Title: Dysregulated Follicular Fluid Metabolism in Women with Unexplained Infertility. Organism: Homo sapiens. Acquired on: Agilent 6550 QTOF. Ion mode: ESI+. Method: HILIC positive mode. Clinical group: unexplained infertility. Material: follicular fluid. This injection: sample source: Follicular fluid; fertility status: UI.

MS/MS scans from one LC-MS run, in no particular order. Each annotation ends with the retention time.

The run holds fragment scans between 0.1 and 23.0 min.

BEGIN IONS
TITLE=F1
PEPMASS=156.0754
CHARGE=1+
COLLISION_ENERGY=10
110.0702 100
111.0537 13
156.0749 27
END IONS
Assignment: [M+H]+ of C6H9N3O2: histidine, NC(Cc1c[nH]cn1)C(=O)O. (p = 0.91). Elutes at 504 s.
Possible structures for C6H9N3O2 [M+H]+ (probability): histidine, NC(Cc1c[nH]cn1)C(=O)O 0.91; not listed 0.09
Assigned peaks: 110.0702: C5H8N3+ histidine immonium; 111.0537: C5H7N2O+; 156.0749: C6H10N3O2+ precursor

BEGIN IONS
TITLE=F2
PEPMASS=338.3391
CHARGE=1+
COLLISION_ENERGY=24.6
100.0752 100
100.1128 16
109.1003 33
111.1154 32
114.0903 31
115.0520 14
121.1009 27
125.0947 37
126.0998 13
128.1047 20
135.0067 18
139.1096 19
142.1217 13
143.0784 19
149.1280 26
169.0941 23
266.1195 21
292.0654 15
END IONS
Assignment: Composition C22H44NO+; not identified further. (p = 0.96). Elutes at 1310 s.
Assigned peaks: 100.0752: C5H10NO+; 109.1003: C8H13+; 111.1154: C8H15+; 114.0903: C6H12NO+; 121.1009: C9H13+; 125.0947: C8H13O+; 139.1096: C9H15O+; 142.1217: C8H16NO+

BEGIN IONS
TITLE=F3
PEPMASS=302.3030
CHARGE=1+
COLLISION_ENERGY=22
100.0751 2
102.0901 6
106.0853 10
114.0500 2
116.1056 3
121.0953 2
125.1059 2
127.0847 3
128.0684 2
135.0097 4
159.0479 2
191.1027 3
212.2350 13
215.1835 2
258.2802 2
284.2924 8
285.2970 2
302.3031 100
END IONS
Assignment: Composition C18H40NO2+; not identified further. (p = 0.93). Elutes at 990 s.
Assigned peaks: 100.0751: C5H10NO+; 102.0901: C5H12NO+; 106.0853: C4H12NO2+; 116.1056: C6H14NO+; 212.2350: C14H30N+; 284.2924: C18H38NO+; 302.3031: C18H40NO2+ precursor

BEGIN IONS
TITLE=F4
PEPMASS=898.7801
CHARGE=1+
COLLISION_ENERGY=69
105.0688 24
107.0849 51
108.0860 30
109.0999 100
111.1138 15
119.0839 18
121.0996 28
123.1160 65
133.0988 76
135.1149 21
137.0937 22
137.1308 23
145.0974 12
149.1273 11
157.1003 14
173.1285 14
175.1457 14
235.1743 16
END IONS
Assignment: C57H104NO6+; most likely C57H100O6 as [M+NH4]+. No structure assigned. (p = 0.94). Elutes at 1049 s.
Assigned peaks: 105.0688: C8H9+; 107.0849: C8H11+; 109.0999: C8H13+; 119.0839: C9H11+; 121.0996: C9H13+; 123.1160: C9H15+; 135.1149: C10H15+; 137.1308: C10H17+; 157.1003: C12H13+; 175.1457: C13H19+

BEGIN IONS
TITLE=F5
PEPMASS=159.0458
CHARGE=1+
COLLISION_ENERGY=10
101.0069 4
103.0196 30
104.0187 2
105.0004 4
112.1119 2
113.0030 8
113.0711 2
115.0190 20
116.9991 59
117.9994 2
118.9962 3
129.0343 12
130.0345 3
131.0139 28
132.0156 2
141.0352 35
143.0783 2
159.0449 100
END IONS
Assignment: Composition C7H11O2S+; not identified further. May be an in-source fragment. (p = 0.93). Elutes at 649 s.
Assigned peaks: 103.0196: C4H7OS+; 105.0004: C3H5O2S+; 116.9991: C4H5O2S+; 131.0139: C5H7O2S+; 141.0352: C7H9OS+; 159.0449: C7H11O2S+ precursor

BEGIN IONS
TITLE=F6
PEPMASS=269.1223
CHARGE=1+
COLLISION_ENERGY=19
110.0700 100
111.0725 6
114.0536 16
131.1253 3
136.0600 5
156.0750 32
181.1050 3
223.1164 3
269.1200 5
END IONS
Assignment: Level 3: C11H16N4O4 | [M+H]+ | N-Acetyl-L-carnosine or isomer | CC(=O)NCCC(=O)NC(Cc1cnc[nH]1)C(=O)O. Elutes at 508 s.
Assigned peaks: 110.0700: C5H8N3+; 114.0536: C5H8NO2+; 156.0750: C6H10N3O2+; 223.1164: C10H15N4O2+; 269.1200: C11H17N4O4+ precursor

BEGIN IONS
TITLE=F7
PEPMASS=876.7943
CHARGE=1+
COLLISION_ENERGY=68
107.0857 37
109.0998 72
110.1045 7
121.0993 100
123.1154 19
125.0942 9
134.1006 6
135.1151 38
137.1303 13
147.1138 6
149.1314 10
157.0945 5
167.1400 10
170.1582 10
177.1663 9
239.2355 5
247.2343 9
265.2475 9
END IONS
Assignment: Ion formula probably C55H106NO6+. Elutes at 1069 s.
Assigned peaks: 109.0998: C8H13+; 121.0993: C9H13+; 123.1154: C9H15+; 125.0942: C8H13O+; 135.1151: C10H15+; 137.1303: C10H17+; 149.1314: C11H17+; 239.2355: C16H31O+

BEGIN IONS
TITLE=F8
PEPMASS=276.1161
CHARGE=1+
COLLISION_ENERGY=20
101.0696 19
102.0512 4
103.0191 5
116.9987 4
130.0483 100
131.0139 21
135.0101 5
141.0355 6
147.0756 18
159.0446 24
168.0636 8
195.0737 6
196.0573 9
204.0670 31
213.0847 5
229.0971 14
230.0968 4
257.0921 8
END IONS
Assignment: Composition C10H18N3O6+; not identified further. Class: Carboxylic acids and derivatives. (p = 0.94). Elutes at 868 s.
Assigned peaks: 101.0696: C4H9N2O+; 130.0483: C5H8NO3+; 147.0756: C5H11N2O3+; 168.0636: C8H10NO3+; 195.0737: C9H11N2O3+; 213.0847: C9H13N2O4+

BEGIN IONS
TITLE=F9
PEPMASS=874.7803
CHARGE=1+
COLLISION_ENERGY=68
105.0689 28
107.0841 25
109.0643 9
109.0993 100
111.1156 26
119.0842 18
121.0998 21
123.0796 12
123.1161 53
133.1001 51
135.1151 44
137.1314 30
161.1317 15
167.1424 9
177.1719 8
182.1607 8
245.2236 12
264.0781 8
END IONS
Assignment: C55H104NO6+; most likely C55H100O6 as [M+NH4]+. No structure assigned. (p = 0.95). Elutes at 1049 s.
Assigned peaks: 105.0689: C8H9+; 107.0841: C8H11+; 109.0643: C7H9O+; 109.0993: C8H13+; 111.1156: C8H15+; 119.0842: C9H11+; 121.0998: C9H13+; 123.0796: C8H11O+; 123.1161: C9H15+; 133.1001: C10H13+; 135.1151: C10H15+; 137.1314: C10H17+; 161.1317: C12H17+; 167.1424: C11H19O+; 245.2236: C18H29+
